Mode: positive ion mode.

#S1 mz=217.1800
[53.003  11 [C3HO+] | 55.055  44 [C4H7+] | 55.057  7 | 69.071  100 [C5H9+] | 83.050  14 [C5H7O+] | 97.008  30 | 111.117  10 [C8H15+] | 138.034  44 | 146.962  7 | 166.029  9]
Interpretation: Likely formula C12H24O3 ([M+H]+, ion C12H25O3+). It comes off at 633 s.
Candidates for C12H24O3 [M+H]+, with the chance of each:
- CC(C)C(=O)OCC(C)(C)C(O)C(C)C, p=0.07
- (1-hydroxy-2,2,4-trimethylpentan-3-yl) 2-methylpropanoate, CC(C)C(=O)OC(C(C)C)C(C)(C)CO, p=0.04
- other, p=0.89

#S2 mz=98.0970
[55.055  9 [C4H7+] | 56.965  7 | 57.071  100 [C4H9+] | 70.065  6 [C4H8N+] | 79.054  9 | 81.071  11 [C6H9+]]
Interpretation: Ion formula C6H12N+; adduct and structure open. It comes off at 690 s.

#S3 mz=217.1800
[55.055  48 [C4H7+] | 55.935  13 | 57.070  9 [C4H9+] | 69.071  100 [C5H9+] | 72.937  9 | 97.008  39 | 111.117  13 [C8H15+] | 138.034  35 | 155.070  10 | 166.029  12]
Interpretation: Likely formula C12H24O3 ([M+H]+, ion C12H25O3+). It comes off at 600 s.
Candidates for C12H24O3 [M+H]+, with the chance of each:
- CC(C)C(=O)OCC(C)(C)C(O)C(C)C, p=0.07
- (1-hydroxy-2,2,4-trimethylpentan-3-yl) 2-methylpropanoate, CC(C)C(=O)OC(C(C)C)C(C)(C)CO, p=0.04
- other, p=0.89

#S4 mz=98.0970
[53.003  7 | 55.055  9 [C4H7+] | 56.965  7 | 57.071  100 [C4H9+] | 79.055  14 | 81.070  12 [C6H9+]]
Interpretation: Ion formula C6H12N+; adduct and structure open. It comes off at 560 s.

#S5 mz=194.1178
[58.066  16 [C3H8N+] | 70.942  6 | 79.055  13 [C6H7+] | 95.049  11 [C6H7O+] | 107.050  100 [C7H7O+] | 108.961  14 | 109.959  44 | 135.044  74 [C8H7O2+] | 163.039  16 | 194.118  20 [C11H16NO2+ precursor]]
Interpretation: Likely formula C11H15NO2 ([M+H]+, ion C11H16NO2+). It comes off at 683 s.

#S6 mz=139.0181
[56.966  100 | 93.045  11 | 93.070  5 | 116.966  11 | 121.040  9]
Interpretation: Unknown. It comes off at 603 s.

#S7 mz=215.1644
[53.003  13 [C3HO+] | 55.055  61 [C4H7+] | 55.935  10 | 57.070  11 [C4H9+] | 69.071  100 [C5H9+] | 83.049  29 [C5H7O+] | 97.008  35 | 111.117  11 [C8H15+] | 138.034  45 | 173.082  12]
Interpretation: Ion formula C12H23O3+; adduct and structure open. It comes off at 567 s.

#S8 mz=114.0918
[55.055  67 [C4H7+] | 67.055  16 [C5H7+] | 69.071  48 [C5H9+] | 71.030  21 | 72.081  17 [C4H10N+] | 73.066  29 [C4H9O+] | 79.055  23 [C6H7+] | 80.035  17 | 91.058  52 | 114.092  100 [C6H12NO+ precursor]]
Interpretation: Ion formula C6H12NO+; adduct and structure open. It comes off at 648 s.

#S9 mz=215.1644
[53.003  10 [C3HO+] | 55.055  44 [C4H7+] | 55.935  10 | 69.071  100 [C5H9+] | 83.050  11 [C5H7O+] | 91.055  9 [C7H7+] | 97.008  34 | 111.117  23 [C8H15+] | 138.034  27 | 166.029  9]
Interpretation: Ion formula C12H23O3+; adduct and structure open. It comes off at 557 s.

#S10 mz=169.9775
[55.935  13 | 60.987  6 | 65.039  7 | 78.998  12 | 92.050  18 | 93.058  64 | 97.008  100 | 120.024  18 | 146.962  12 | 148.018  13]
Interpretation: Not annotated. It comes off at 595 s.

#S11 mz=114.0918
[55.055  53 [C4H7+] | 69.071  44 [C5H9+] | 71.030  41 | 72.081  11 [C4H10N+] | 73.066  24 [C4H9O+] | 79.055  18 [C6H7+] | 80.035  31 | 91.058  47 | 96.081  10 [C6H10N+] | 114.092  100 [C6H12NO+ precursor]]
Interpretation: Ion formula C6H12NO+; adduct and structure open. It comes off at 670 s.

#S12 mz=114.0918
[55.055  65 [C4H7+] | 67.055  12 [C5H7+] | 69.071  71 [C5H9+] | 71.030  39 | 73.047  15 | 73.066  29 [C4H9O+] | 79.055  17 [C6H7+] | 80.035  22 | 91.058  58 | 114.092  100 [C6H12NO+ precursor]]
Interpretation: Ion formula C6H12NO+; adduct and structure open. It comes off at 551 s.

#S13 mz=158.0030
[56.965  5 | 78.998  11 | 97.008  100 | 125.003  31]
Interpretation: Unassigned. It comes off at 560 s.

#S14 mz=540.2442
[70.066  100 [C4H8N+] | 71.069  6 | 82.066  10 [C5H8N+] | 91.055  12 [C7H7+] | 100.076  100 [C5H10NO+] | 101.079  8 | 105.070  11 [C8H9+] | 128.071  86 [C6H10NO2+] | 129.075  7 | 332.185  6]
Interpretation: Likely formula C26H37NO11 ([M+H]+, ion C26H38NO11+). It comes off at 628 s.
Candidates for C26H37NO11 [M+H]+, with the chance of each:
- C=C1CC(O)C2C(CN3CCCC3C(=O)O)C(=O)OC2C2C(=C)C(OC3OC(CO)C(O)C(O)C3O)CC12, p=0.21
- CC1=CC2OC(=O)C(CN3CCCC3C(=O)O)C2CCC(C(=O)OC2OC(CO)C(O)C(O)C2O)=CCC1 (in silico), p=0.03
- other, p=0.76

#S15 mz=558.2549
[70.066  90 [C4H8N+] | 79.055  7 [C6H7+] | 91.055  14 [C7H7+] | 100.076  100 [C5H10NO+] | 105.070  15 [C8H9+] | 128.071  99 [C6H10NO2+] | 332.187  7 [C19H26NO4+]]
Interpretation: Likely formula C26H39NO12 ([M+H]+, ion C26H40NO12+). Likely class: Prenol lipids. It comes off at 611 s.

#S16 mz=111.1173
[53.003  27 | 53.039  8 [C4H5+] | 55.018  10 | 55.055  75 [C4H7+] | 56.965  6 | 67.055  9 [C5H7+] | 69.071  100 [C5H9+] | 72.938  11 | 91.054  6 | 95.049  6]
Interpretation: Ion formula C8H15+; adduct and structure open. It comes off at 684 s.
Candidates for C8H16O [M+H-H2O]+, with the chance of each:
- Octanal, CCCCCCCC=O, p=0.14
- 2-Octanone, CCCCCCC(C)=O, p=0.05
- 1-Octen-3-ol, C=CC(O)CCCCC, p=0.04
- other, p=0.77

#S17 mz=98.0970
[53.003  8 | 55.055  10 [C4H7+] | 57.071  100 [C4H9+] | 79.054  11 | 81.070  13 [C6H9+]]
Interpretation: Ion formula C6H12N+; adduct and structure open. It comes off at 579 s.

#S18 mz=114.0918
[55.055  65 [C4H7+] | 67.054  17 [C5H7+] | 69.071  61 [C5H9+] | 71.030  48 | 72.081  17 [C4H10N+] | 73.066  31 [C4H9O+] | 79.055  25 [C6H7+] | 80.035  24 | 91.058  56 | 114.092  100 [C6H12NO+ precursor]]
Interpretation: Ion formula C6H12NO+; adduct and structure open. It comes off at 606 s.

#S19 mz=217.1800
[53.003  18 [C3HO+] | 55.055  55 [C4H7+] | 55.935  9 | 69.071  100 [C5H9+] | 83.050  10 [C5H7O+] | 91.054  9 [C7H7+] | 97.008  40 | 111.117  9 [C8H15+] | 138.034  33 | 166.029  27]
Interpretation: Likely formula C12H24O3 ([M+H]+, ion C12H25O3+). It comes off at 686 s.
Candidates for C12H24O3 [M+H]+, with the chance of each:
- CC(C)C(=O)OCC(C)(C)C(O)C(C)C, p=0.07
- (1-hydroxy-2,2,4-trimethylpentan-3-yl) 2-methylpropanoate, CC(C)C(=O)OC(C(C)C)C(C)(C)CO, p=0.04
- other, p=0.89

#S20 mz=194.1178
[58.065  21 [C3H8N+] | 70.942  13 | 79.054  16 [C6H7+] | 95.049  15 [C6H7O+] | 107.050  100 [C7H7O+] | 108.961  19 | 109.959  77 | 135.044  100 [C8H7O2+] | 163.039  16 | 194.118  32 [C11H16NO2+ precursor]]
Interpretation: Likely formula C11H15NO2 ([M+H]+, ion C11H16NO2+). It comes off at 550 s.

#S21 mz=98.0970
[53.003  4 | 55.055  8 [C4H7+] | 57.071  100 [C4H9+] | 79.054  10 | 81.070  11 [C6H9+]]
Interpretation: Ion formula C6H12N+; adduct and structure open. It comes off at 542 s.

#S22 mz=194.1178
[53.039  14 [C4H5+] | 58.066  17 [C3H8N+] | 95.049  14 [C6H7O+] | 107.050  100 [C7H7O+] | 108.962  19 | 109.959  76 | 135.044  83 [C8H7O2+] | 163.039  17 | 171.027  14 | 194.117  23 [C11H16NO2+ precursor]]
Interpretation: Likely formula C11H15NO2 ([M+H]+, ion C11H16NO2+). It comes off at 539 s.

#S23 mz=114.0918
[53.003  14 [C3HO+] | 55.055  75 [C4H7+] | 67.055  13 [C5H7+] | 69.071  52 [C5H9+] | 71.030  44 | 73.065  24 [C4H9O+] | 79.054  17 [C6H7+] | 80.035  32 | 91.058  57 | 114.092  100 [C6H12NO+ precursor]]
Interpretation: Ion formula C6H12NO+; adduct and structure open. It comes off at 627 s.

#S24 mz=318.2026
[55.055  30 [C4H7+] | 60.045  40 [C2H6NO+] | 72.082  100 [C4H10N+] | 86.097  14 [C5H12N+] | 87.056  6 [C3H7N2O+] | 114.092  14 [C6H12NO+] | 159.113  31 [C7H15N2O2+]]
Interpretation: Likely formula C14H27N3O5 ([M+H]+, ion C14H28N3O5+). Likely class: Carboxylic acids and derivatives. It comes off at 555 s.
Candidates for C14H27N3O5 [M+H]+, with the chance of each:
- Ser-Val-Leu, CC(C)CC(NC(=O)C(NC(=O)C(N)CO)C(C)C)C(=O)O, p=0.12
- Ser-Leu-Val, CC(C)CC(NC(=O)C(N)CO)C(=O)NC(C(=O)O)C(C)C, p=0.06
- Ser-Val-Ile, CCC(C)C(NC(=O)C(NC(=O)C(N)CO)C(C)C)C(=O)O, p=0.04
- other, p=0.78

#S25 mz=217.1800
[53.003  11 [C3HO+] | 55.055  48 [C4H7+] | 55.935  9 | 57.071  16 [C4H9+] | 69.071  100 [C5H9+] | 97.008  31 | 111.117  9 [C8H15+] | 138.035  42 | 146.962  8 | 166.029  11]
Interpretation: Likely formula C12H24O3 ([M+H]+, ion C12H25O3+). It comes off at 578 s.
Candidates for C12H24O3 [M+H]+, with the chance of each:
- CC(C)C(=O)OCC(C)(C)C(O)C(C)C, p=0.07
- (1-hydroxy-2,2,4-trimethylpentan-3-yl) 2-methylpropanoate, CC(C)C(=O)OC(C(C)C)C(C)(C)CO, p=0.04
- other, p=0.89

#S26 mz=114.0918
[55.055  70 [C4H7+] | 69.071  49 [C5H9+] | 71.030  48 | 72.081  16 [C4H10N+] | 73.066  25 [C4H9O+] | 79.054  17 [C6H7+] | 80.035  29 | 91.058  53 | 96.081  14 [C6H10N+] | 114.092  100 [C6H12NO+ precursor]]
Interpretation: Ion formula C6H12NO+; adduct and structure open. It comes off at 562 s.

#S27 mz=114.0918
[55.055  54 [C4H7+] | 69.071  43 [C5H9+] | 71.030  39 | 73.066  20 [C4H9O+] | 79.055  13 [C6H7+] | 80.035  29 | 91.058  35 | 96.081  9 [C6H10N+] | 100.025  9 | 114.092  100 [C6H12NO+ precursor]]
Interpretation: Ion formula C6H12NO+; adduct and structure open. It comes off at 616 s.

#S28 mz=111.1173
[53.003  22 | 53.039  9 [C4H5+] | 55.018  8 | 55.055  90 [C4H7+] | 65.039  8 | 69.071  100 [C5H9+] | 72.938  8 | 90.948  8 | 91.054  14 | 95.049  7]
Interpretation: Ion formula C8H15+; adduct and structure open. It comes off at 645 s.
Candidates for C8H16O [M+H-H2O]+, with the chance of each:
- Octanal, CCCCCCCC=O, p=0.14
- 2-Octanone, CCCCCCC(C)=O, p=0.05
- 1-Octen-3-ol, C=CC(O)CCCCC, p=0.04
- other, p=0.77

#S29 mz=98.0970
[53.003  7 | 53.039  5 [C4H5+] | 55.055  7 [C4H7+] | 56.965  7 | 57.071  100 [C4H9+] | 69.034  7 | 79.054  11 | 81.070  13 [C6H9+]]
Interpretation: Ion formula C6H12N+; adduct and structure open. It comes off at 612 s.

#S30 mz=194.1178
[53.039  15 [C4H5+] | 58.066  22 [C3H8N+] | 79.055  16 [C6H7+] | 80.050  9 [C5H6N+] | 107.050  74 [C7H7O+] | 108.961  19 | 109.959  71 | 135.044  100 [C8H7O2+] | 163.040  21 | 194.118  20 [C11H16NO2+ precursor]]
Interpretation: Likely formula C11H15NO2 ([M+H]+, ion C11H16NO2+). It comes off at 583 s.

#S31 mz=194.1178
[58.066  22 [C3H8N+] | 70.942  14 | 79.054  15 [C6H7+] | 95.049  16 [C6H7O+] | 107.050  88 [C7H7O+] | 108.961  18 | 109.959  85 | 135.044  100 [C8H7O2+] | 163.039  16 | 194.118  27 [C11H16NO2+ precursor]]
Interpretation: Likely formula C11H15NO2 ([M+H]+, ion C11H16NO2+). It comes off at 605 s.

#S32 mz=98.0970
[55.055  4 [C4H7+] | 57.071  100 [C4H9+] | 79.054  14 | 81.070  11 [C6H9+]]
Interpretation: Ion formula C6H12N+; adduct and structure open. It comes off at 637 s.

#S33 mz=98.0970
[53.003  9 | 53.039  4 [C4H5+] | 55.055  11 [C4H7+] | 56.965  11 | 57.071  100 [C4H9+] | 69.034  4 | 70.066  5 [C4H8N+] | 79.054  12 | 81.071  17 [C6H9+]]
Interpretation: Ion formula C6H12N+; adduct and structure open. It comes off at 625 s.

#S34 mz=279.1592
[59.050  100 [C3H7O+] | 65.039  69 [C5H5+] | 66.042  26 | 67.055  22 [C5H7+] | 121.029  27 [C7H5O2+] | 135.092  42 | 149.024  90 [C8H5O3+] | 150.027  77 | 151.063  13 | 263.140  63]
Interpretation: Likely formula C16H22O4 ([M+H]+, ion C16H23O4+). Likely class: Benzene and substituted derivatives. It comes off at 624 s.
Candidates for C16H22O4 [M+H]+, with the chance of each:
- Dibutyl phthalate, CCCCOC(=O)c1ccccc1C(=O)OCCCC, p=0.17
- Diisobutyl phthalate, CC(C)COC(=O)c1ccccc1C(=O)OCC(C)C, p=0.04
- other, p=0.79

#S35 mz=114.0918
[55.055  61 [C4H7+] | 69.071  55 [C5H9+] | 71.030  44 | 72.081  14 [C4H10N+] | 73.065  30 [C4H9O+] | 79.055  23 [C6H7+] | 80.035  39 | 91.058  57 | 96.081  14 [C6H10N+] | 114.092  100 [C6H12NO+ precursor]]
Interpretation: Ion formula C6H12NO+; adduct and structure open. It comes off at 584 s.

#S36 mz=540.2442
[69.034  4 [C4H5O+] | 70.066  79 [C4H8N+] | 82.065  5 [C5H8N+] | 91.054  8 [C7H7+] | 100.076  100 [C5H10NO+] | 105.070  18 [C8H9+] | 128.071  98 [C6H10NO2+] | 332.185  6 | 378.192  8 [C20H28NO6+]]
Interpretation: Likely formula C26H37NO11 ([M+H]+, ion C26H38NO11+). Likely class: Prenol lipids. It comes off at 621 s.
Candidates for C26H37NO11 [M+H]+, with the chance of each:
- C=C1CC(O)C2C(CN3CCCC3C(=O)O)C(=O)OC2C2C(=C)C(OC3OC(CO)C(O)C(O)C3O)CC12, p=0.21
- CC1=CC2OC(=O)C(CN3CCCC3C(=O)O)C2CCC(C(=O)OC2OC(CO)C(O)C(O)C2O)=CCC1 (in silico), p=0.03
- other, p=0.76

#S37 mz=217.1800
[55.055  57 [C4H7+] | 57.070  7 [C4H9+] | 69.071  100 [C5H9+] | 83.049  8 [C5H7O+] | 97.008  37 | 111.117  12 [C8H15+] | 115.055  8 | 123.023  7 | 138.034  36 | 166.029  23]
Interpretation: Likely formula C12H24O3 ([M+H]+, ion C12H25O3+). It comes off at 622 s.
Candidates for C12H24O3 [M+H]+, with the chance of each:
- CC(C)C(=O)OCC(C)(C)C(O)C(C)C, p=0.07
- (1-hydroxy-2,2,4-trimethylpentan-3-yl) 2-methylpropanoate, CC(C)C(=O)OC(C(C)C)C(C)(C)CO, p=0.04
- other, p=0.89

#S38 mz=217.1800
[55.055  46 [C4H7+] | 55.935  8 | 57.070  7 [C4H9+] | 69.071  100 [C5H9+] | 83.049  10 [C5H7O+] | 97.008  35 | 111.117  10 [C8H15+] | 123.144  5 | 138.035  29 | 166.029  11]
Interpretation: Likely formula C12H24O3 ([M+H]+, ion C12H25O3+). It comes off at 546 s.
Candidates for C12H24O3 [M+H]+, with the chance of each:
- CC(C)C(=O)OCC(C)(C)C(O)C(C)C, p=0.07
- (1-hydroxy-2,2,4-trimethylpentan-3-yl) 2-methylpropanoate, CC(C)C(=O)OC(C(C)C)C(C)(C)CO, p=0.04
- other, p=0.89

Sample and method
Mass spectrometer: Thermo-Fisher Q-Orbitrap MS/MS
Preparation in this study: UHPLC-Q-Exactive Orbitrap MS/MS of Chinese medicine extracts.
Study: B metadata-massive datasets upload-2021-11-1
